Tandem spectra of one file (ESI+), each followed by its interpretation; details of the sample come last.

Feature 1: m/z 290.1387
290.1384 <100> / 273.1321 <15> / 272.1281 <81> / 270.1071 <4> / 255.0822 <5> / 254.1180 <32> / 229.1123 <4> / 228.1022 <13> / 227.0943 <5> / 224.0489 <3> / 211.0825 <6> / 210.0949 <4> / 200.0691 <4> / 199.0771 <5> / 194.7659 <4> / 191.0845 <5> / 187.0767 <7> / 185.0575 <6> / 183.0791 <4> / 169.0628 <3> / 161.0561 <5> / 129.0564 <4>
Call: Fragments: 272.1281 C16H18NO3+, 200.0691 C12H10NO2+, 191.0845 C15H11+. The ion is C16H20NO4+. Estimated probability 0.96. Elutes at 41 s.
Structure candidates for C16H19NO4 [M+H]+, most likely first: Dihydrolycorine, OC1CC2CCN3Cc4cc5c(cc4C(C1O)C23)OCO5, p=7% | OC1CCC2N3CCC2(c2cc4c(cc2C3)OCO4)C1O, p=4% | none of these, p=89%

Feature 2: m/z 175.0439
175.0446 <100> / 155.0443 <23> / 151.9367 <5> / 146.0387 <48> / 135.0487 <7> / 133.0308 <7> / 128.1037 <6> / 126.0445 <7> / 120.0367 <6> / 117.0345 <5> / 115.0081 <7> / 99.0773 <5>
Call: Not annotated. Elutes at 131 s.

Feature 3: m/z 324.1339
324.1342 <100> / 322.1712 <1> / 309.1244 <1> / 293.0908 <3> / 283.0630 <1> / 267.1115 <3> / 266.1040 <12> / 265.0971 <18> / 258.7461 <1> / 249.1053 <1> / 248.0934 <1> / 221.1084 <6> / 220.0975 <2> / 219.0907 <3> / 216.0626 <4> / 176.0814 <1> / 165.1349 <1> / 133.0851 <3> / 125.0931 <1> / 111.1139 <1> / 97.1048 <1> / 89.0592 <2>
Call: Peaks explained: 293.0908 C17H13N2O3+, 265.0971 C16H13N2O2+. Ion C18H18N3O3+, likely [M+H]+ of C18H17N3O3; structure open. Estimated probability 0.95. Elutes at 143 s.
Structure candidates for C18H17N3O3 [M+H]+, most likely first: CNC(=O)Cc1c(-c2ccc(C(=O)O)cc2)nc2ccc(C)cn12 (in silico), p=11% | CNC(=O)Cc1c(-c2ccc(C)cc2)nc2ccc(C(=O)O)cn12 (in silico), p=10% | none of these, p=79%

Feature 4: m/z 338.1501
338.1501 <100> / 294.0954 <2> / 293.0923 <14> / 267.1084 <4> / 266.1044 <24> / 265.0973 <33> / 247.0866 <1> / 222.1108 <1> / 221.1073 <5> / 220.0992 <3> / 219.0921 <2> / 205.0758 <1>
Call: Fragments: 247.0866 C16H11N2O+, 221.1073 C15H13N2+. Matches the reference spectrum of Zolpidem carboxylic acid. Formula C19H19N3O3, ion [M+H]+, structure Cc1ccc2nc(-c3ccc(C(=O)O)cc3)c(CC(=O)N(C)C)n2c1. Elutes at 156 s.

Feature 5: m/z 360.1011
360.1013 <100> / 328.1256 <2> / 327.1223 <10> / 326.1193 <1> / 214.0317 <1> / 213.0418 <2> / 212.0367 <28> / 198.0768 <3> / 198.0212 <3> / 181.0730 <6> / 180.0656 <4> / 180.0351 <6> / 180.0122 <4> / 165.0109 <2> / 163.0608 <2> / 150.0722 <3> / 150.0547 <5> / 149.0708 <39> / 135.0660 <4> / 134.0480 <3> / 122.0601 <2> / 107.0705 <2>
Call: Fragments: 212.0367 C9H10NO3S+, 180.0656 C9H10NO3+, 165.0109 C7H5N2OS+, 150.0547 C8H8NO2+, 149.0708 C8H9N2O+, 122.0601 C7H8NO+. [M+H]+, C17H17N3O4S, COc1ccc2[nH]c(SCc3ncc(C(=O)O)c(OC)c3C)nc2c1, Omeprazole sulfide 5-carboxylic acid [level 2]. Elutes at 167 s.

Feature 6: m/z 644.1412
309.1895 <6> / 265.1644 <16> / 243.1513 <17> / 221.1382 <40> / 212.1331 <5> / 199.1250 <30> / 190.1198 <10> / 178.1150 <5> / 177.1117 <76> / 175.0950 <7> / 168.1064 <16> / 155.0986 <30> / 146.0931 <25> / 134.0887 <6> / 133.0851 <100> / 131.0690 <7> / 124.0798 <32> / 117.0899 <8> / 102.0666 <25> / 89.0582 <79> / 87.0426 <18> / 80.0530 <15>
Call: Fragments: 265.1644 C13H21N4O2+, 175.0950 C8H15O4+, 155.0986 C5H13F2N2O+, 131.0690 C6H11O3+, 117.0899 C6H13O2+, 102.0666 C3H8N3O+. C23H24F2N7O13+ fits the precursor and fragments; [M+H]+ of C23H23F2N7O13. Structure not assigned. Elutes at 250 s.

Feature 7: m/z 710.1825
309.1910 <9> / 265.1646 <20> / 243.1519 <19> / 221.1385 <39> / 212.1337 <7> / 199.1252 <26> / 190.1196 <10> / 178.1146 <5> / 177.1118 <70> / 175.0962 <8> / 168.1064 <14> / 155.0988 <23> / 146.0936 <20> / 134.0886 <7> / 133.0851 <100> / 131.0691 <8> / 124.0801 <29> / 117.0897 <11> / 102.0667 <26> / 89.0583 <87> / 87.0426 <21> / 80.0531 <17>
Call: Formula only (level 4): C32H29F2N7O8S, [M+H]+. Elutes at 253 s.

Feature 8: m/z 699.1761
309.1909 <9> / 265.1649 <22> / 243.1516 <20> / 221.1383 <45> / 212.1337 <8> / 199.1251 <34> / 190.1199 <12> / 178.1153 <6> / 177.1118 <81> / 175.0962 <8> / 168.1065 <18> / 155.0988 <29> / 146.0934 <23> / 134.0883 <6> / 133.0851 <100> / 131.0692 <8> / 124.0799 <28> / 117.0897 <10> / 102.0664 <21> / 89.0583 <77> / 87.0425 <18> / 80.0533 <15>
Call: Formula only (level 4): C30H25F3N8O9, [M+H]+. Elutes at 254 s.

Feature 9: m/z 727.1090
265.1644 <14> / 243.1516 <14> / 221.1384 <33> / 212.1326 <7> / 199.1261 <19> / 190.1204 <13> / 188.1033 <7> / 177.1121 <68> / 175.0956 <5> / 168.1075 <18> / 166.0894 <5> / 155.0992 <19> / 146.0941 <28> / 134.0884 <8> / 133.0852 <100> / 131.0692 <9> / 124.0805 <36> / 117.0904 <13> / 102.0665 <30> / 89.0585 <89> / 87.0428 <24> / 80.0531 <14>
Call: Ion C32H21FN8O10P+; neutral C32H20FN8O10P, RDBE 27; structure open. Elutes at 271 s.

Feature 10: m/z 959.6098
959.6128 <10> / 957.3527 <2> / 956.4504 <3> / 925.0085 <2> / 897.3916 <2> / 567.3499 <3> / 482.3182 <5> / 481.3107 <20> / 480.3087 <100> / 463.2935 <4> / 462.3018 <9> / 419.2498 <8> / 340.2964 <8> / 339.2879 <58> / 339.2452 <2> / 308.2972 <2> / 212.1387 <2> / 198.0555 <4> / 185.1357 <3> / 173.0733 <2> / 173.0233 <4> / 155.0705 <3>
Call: Fragments: 480.3087 C30H42NO4+, 419.2498 C16H40N2O8P+, 339.2879 C21H39O3+. The ion is C46H93N2O14P2+. Likely class: Glycerophospholipids. Estimated probability 0.97. Elutes at 356 s.

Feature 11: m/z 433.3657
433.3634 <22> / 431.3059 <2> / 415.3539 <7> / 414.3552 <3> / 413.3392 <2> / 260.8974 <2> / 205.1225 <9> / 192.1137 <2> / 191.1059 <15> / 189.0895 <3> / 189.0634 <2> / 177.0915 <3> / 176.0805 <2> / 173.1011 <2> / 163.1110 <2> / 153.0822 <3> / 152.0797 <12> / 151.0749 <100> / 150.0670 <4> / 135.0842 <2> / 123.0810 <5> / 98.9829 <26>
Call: Ion C28H49O3+, likely [M+H]+ of C28H48O3; structure open. Estimated probability 0.92. Elutes at 474 s.
Structure candidates for C28H48O3 [M+H]+, most likely first: 13'-Hydroxy-gamma-tocopherol, Cc1c(O)cc2c(c1C)OC(C)(CCCC(C)CCCC(C)CCCC(C)CO)CC2, p=30% | Cc1cc(O)c(C)c2c1OC(C)(CCCC(C)CCCC(C)CCCC(C)CO)CC2 (in silico), p=4% | none of these, p=66%

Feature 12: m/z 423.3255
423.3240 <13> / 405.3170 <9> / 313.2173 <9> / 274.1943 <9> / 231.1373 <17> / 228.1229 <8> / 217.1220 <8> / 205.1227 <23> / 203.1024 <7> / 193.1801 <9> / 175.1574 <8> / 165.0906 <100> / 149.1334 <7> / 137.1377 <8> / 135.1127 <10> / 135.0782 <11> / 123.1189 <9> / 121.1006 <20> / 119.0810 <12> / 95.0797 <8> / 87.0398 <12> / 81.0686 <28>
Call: Main product ions: 165.0906 C10H13O2+, 121.1006 C9H13+, 81.0686 C6H9+. The ion is C29H43O2+. Estimated probability 0.95. Elutes at 520 s.
Structure candidates, most likely first: Vatiquinone, CC(C)=CCCC(C)=CCCC(C)=CCCC(C)(O)CCC1=C(C)C(=O)C(C)=C(C)C1=O as [M+H-H2O]+, p=30% | CC(C)=CCCC(C)=CC=CC(C)=CCCC1(C)CCc2c(C)c(O)c(C)c(C)c2O1 as [M+H]+, p=13% | none of these, p=57%

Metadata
Sample origin: Homo sapiens
Acquired on: maXis
Study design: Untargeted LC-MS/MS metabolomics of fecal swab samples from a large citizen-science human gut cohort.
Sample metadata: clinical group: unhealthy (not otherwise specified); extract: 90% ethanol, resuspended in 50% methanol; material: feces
Title: AmericanGut3K dataset
Repository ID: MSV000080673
